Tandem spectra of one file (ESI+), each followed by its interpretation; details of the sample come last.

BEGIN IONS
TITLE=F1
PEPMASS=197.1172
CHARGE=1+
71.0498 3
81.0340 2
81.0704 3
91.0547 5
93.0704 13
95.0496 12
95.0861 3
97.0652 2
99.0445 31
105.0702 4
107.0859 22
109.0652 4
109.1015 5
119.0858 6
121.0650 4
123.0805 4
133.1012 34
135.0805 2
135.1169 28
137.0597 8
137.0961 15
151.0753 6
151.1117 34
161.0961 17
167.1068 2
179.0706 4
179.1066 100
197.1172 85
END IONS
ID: Likely formula C11H16O3 ([M+H]+, ion C11H17O3+). Eluted at 276 s.
Possible structures for C11H16O3 [M+H]+ (probability): Loliolide, CC1(C)CC(O)CC2(C)OC(=O)C=C12, p=23%; something else, p=77%
Peaks: 197.1172 C11H17O3+ (precursor); 179.1066 C11H15O2+ loss of H2O; 161.0961 C11H13O+ loss of 2 H2O; 151.1117 C10H15O+ loss of CH2O2; 151.0753 C9H11O2+ loss of C2H6O; 137.0961 C9H13O+ loss of C2H4O2; 137.0597 C8H9O2+ loss of C3H8O; 135.1169 C10H15+ loss of CH2O3; 133.1012 C10H13+ loss of CH2O2 + H2O; 123.0805 C8H11O+ loss of C3H6O2; 119.0858 C9H11+ loss of C2H6O3; 109.1015 C8H13+ loss of C3H4O3; 109.0652 C7H9O+ loss of C4H8O2; 107.0859 C8H11+ loss of C3H6O3; 99.0445 C5H7O2+ loss of C6H10O; 95.0496 C6H7O+; 93.0704 C7H9+; 91.0547 C7H7+

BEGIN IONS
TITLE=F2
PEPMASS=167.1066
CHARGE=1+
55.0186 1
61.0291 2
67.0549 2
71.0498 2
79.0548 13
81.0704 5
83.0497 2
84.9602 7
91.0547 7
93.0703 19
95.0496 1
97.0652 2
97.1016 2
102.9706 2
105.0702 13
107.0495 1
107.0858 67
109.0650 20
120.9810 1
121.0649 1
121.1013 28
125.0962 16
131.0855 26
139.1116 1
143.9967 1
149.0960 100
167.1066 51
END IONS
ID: The ion is C10H15O2+. May be an in-source fragment. Eluted at 280 s.
Peaks: 167.1066 C10H15O2+ (precursor); 149.0960 C10H13O+ loss of H2O; 131.0855 C10H11+ loss of 2 H2O; 125.0962 C8H13O+ loss of C2H2O; 121.1013 C9H13+ loss of CH2O2; 109.0650 C7H9O+ loss of C3H6O; 107.0858 C8H11+ loss of C2H4O2; 105.0702 C8H9+ loss of C2H6O2; 93.0703 C7H9+ loss of C3H6O2; 91.0547 C7H7+ loss of C3H8O2; 81.0704 C6H9+ loss of C4H6O2; 79.0548 C6H7+ loss of C4H8O2

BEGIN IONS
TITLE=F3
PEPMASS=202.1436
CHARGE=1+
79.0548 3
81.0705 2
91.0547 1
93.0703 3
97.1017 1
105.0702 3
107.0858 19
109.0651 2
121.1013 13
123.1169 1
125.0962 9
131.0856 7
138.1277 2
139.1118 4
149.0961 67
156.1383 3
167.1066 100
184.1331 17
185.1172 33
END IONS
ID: Likely formula C10H16O3 ([M+NH4]+, ion C10H20NO3+). Likely class: Lactones. Eluted at 280 s.
Possible structures for C10H16O3 [M+NH4]+ (probability): CC(=O)CCCCC1CCC(=O)O1 (in silico), p=17%; CC(=O)CCC1CC(=O)OC1(C)C, p=3%; 6,6-dimethyl-5-(2-oxopropyl)oxan-2-one, CC(=O)CC1CCC(=O)OC1(C)C, p=3%; something else, p=77%
Peaks: 185.1172 C10H17O3+ loss of NH3; 184.1331 C10H18NO2+ loss of H2O; 167.1066 C10H15O2+ loss of H2O + NH3; 149.0961 C10H13O+ loss of 2 H2O + NH3; 131.0856 C10H11+ loss of H9NO3; 125.0962 C8H13O+ loss of C2H7NO2; 121.1013 C9H13+ loss of CH7NO3; 107.0858 C8H11+ loss of C2H9NO3

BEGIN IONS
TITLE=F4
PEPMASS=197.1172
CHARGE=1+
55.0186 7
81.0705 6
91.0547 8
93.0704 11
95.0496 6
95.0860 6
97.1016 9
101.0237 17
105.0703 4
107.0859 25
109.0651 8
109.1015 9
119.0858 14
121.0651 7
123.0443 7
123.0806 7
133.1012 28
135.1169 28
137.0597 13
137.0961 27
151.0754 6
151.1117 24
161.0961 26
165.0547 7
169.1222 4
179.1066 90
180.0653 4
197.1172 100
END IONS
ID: Tentative: Loliolide (C11H16O3, [M+H]+), CC1(C)CC(O)CC2(C)OC(=O)C=C12, or a close isomer. Compound class: Benzofurans. Eluted at 282 s.
Peaks: 197.1172 C11H17O3+ (precursor); 179.1066 C11H15O2+ loss of H2O; 169.1222 C10H17O2+ loss of CO; 161.0961 C11H13O+ loss of 2 H2O; 151.1117 C10H15O+ loss of CH2O2; 151.0754 C9H11O2+ loss of C2H6O; 137.0961 C9H13O+ loss of C2H4O2; 137.0597 C8H9O2+ loss of C3H8O; 135.1169 C10H15+ loss of CH2O3; 133.1012 C10H13+ loss of CH2O2 + H2O; 123.0806 C8H11O+ loss of C3H6O2; 123.0443 C7H7O2+ loss of C4H10O; 121.0651 C8H9O+ loss of C3H8O2; 119.0858 C9H11+ loss of C2H6O3; 109.1015 C8H13+ loss of C3H4O3; 109.0651 C7H9O+ loss of C4H8O2; 107.0859 C8H11+ loss of C3H6O3; 105.0703 C8H9+ loss of C3H8O3; 95.0860 C7H11+; 95.0496 C6H7O+; 93.0704 C7H9+; 91.0547 C7H7+; 81.0705 C6H9+

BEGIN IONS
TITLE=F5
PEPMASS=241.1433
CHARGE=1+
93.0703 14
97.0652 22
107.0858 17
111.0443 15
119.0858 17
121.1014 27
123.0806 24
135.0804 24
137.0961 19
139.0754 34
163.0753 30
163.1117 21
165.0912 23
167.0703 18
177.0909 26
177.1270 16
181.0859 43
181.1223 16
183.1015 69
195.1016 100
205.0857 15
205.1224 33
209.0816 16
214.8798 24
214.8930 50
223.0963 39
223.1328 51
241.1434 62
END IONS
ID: Likely formula C13H20O4 ([M+H]+, ion C13H21O4+). Eluted at 283 s.
Peaks: 241.1434 C13H21O4+ (precursor); 223.1328 C13H19O3+ loss of H2O; 205.1224 C13H17O2+ loss of 2 H2O; 195.1016 C11H15O3+ loss of C2H6O; 183.1015 C10H15O3+ loss of C3H6O; 181.1223 C11H17O2+ loss of C2H4O2; 181.0859 C10H13O3+ loss of C3H8O; 177.1270 C12H17O+ loss of CH2O2 + H2O; 177.0909 C11H13O2+ loss of C2H8O2; 167.0703 C9H11O3+ loss of C4H10O; 165.0912 C10H13O2+ loss of C3H8O2; 163.1117 C11H15O+ loss of C2H6O3; 163.0753 C10H11O2+ loss of C3H10O2; 139.0754 C8H11O2+; 137.0961 C9H13O+; 135.0804 C9H11O+; 123.0806 C8H11O+; 121.1014 C9H13+; 119.0858 C9H11+; 111.0443 C6H7O2+; 107.0858 C8H11+; 97.0652 C6H9O+; 93.0703 C7H9+

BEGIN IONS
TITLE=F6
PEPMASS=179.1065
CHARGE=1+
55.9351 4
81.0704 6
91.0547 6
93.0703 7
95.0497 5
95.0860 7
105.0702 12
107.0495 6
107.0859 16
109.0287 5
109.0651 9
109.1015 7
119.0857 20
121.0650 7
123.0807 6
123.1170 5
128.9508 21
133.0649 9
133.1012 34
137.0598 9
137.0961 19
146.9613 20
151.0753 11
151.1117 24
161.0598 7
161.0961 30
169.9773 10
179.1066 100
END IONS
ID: The ion is C11H15O2+. Eluted at 283 s.
Peaks: 179.1066 C11H15O2+ (precursor); 161.0961 C11H13O+ loss of H2O; 151.1117 C10H15O+ loss of CO; 151.0753 C9H11O2+ loss of C2H4; 137.0961 C9H13O+ loss of C2H2O; 137.0598 C8H9O2+ loss of C3H6; 133.1012 C10H13+ loss of CH2O2; 133.0649 C9H9O+ loss of C2H6O; 123.1170 C9H15+ loss of C2O2; 123.0807 C8H11O+ loss of C3H4O; 121.0650 C8H9O+ loss of C3H6O; 119.0857 C9H11+ loss of C2H4O2; 109.1015 C8H13+ loss of C3H2O2; 109.0651 C7H9O+ loss of C4H6O; 109.0287 C6H5O2+ loss of C5H10; 107.0859 C8H11+ loss of C3H4O2; 107.0495 C7H7O+ loss of C4H8O; 105.0702 C8H9+ loss of C3H6O2; 95.0860 C7H11+ loss of C4H4O2; 95.0497 C6H7O+ loss of C5H8O; 93.0703 C7H9+ loss of C4H6O2; 91.0547 C7H7+ loss of C4H8O2; 81.0704 C6H9+ loss of C5H6O2

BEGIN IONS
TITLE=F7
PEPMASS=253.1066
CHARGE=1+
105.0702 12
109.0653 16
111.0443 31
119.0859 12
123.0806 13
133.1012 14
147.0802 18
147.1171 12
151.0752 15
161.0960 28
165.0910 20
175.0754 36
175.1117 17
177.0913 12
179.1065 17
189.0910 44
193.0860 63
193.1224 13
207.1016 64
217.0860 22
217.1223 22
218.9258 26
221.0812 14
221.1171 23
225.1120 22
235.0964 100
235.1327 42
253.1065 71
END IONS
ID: The ion is C13H17O5+. Eluted at 284 s.
Peaks: 253.1065 C13H17O5+ (precursor); 235.0964 C13H15O4+ loss of H2O; 225.1120 C12H17O4+ loss of CO; 221.0812 C12H13O4+ loss of CH4O; 217.0860 C13H13O3+ loss of 2 H2O; 207.1016 C12H15O3+ loss of CH2O2; 193.0860 C11H13O3+ loss of C2H4O2; 189.0910 C12H13O2+ loss of CH2O2 + H2O; 179.1065 C11H15O2+ loss of C2H2O3; 177.0913 C11H13O2+ loss of C2H4O3; 175.1117 C12H15O+ loss of CH2O4; 175.0754 C11H11O2+ loss of C2H6O3; 165.0910 C10H13O2+ loss of C3H4O3; 161.0960 C11H13O+ loss of C2H4O4; 151.0752 C9H11O2+; 147.1171 C11H15+; 147.0802 C10H11O+; 133.1012 C10H13+; 123.0806 C8H11O+; 119.0859 C9H11+; 111.0443 C6H7O2+; 109.0653 C7H9O+; 105.0702 C8H9+

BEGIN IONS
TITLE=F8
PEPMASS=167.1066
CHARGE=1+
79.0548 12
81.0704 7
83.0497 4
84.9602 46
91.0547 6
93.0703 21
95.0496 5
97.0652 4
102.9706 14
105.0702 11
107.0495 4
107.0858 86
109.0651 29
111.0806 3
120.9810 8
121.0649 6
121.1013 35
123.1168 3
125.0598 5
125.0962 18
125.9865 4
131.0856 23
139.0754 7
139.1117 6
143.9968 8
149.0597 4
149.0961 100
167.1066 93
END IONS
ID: The ion is C10H15O2+. Eluted at 285 s.
Peaks: 167.1066 C10H15O2+ (precursor); 149.0961 C10H13O+ loss of H2O; 139.1117 C9H15O+ loss of CO; 139.0754 C8H11O2+ loss of C2H4; 131.0856 C10H11+ loss of 2 H2O; 125.0962 C8H13O+ loss of C2H2O; 125.0598 C7H9O2+ loss of C3H6; 121.1013 C9H13+ loss of CH2O2; 121.0649 C8H9O+ loss of C2H6O; 109.0651 C7H9O+ loss of C3H6O; 107.0858 C8H11+ loss of C2H4O2; 105.0702 C8H9+ loss of C2H6O2; 97.0652 C6H9O+ loss of C4H6O; 95.0496 C6H7O+ loss of C4H8O; 93.0703 C7H9+ loss of C3H6O2; 91.0547 C7H7+ loss of C3H8O2; 81.0704 C6H9+ loss of C4H6O2; 79.0548 C6H7+ loss of C4H8O2

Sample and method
Source given for the study: environmental samples
Study design: Interlaboratory comparison of LC-MS/MS analysis of marine dissolved organic matter (PPL solid-phase extracted) and algae extracts. Several labs analysed the same sample set: seawater DOM (M), algae extract (A) and algae-DOM mixtures (A5M, A15M, A45M).
Extract: PPL solid-phase extraction
Method: laboratory 8
Material: algae extract 45% in marine DOM
Project: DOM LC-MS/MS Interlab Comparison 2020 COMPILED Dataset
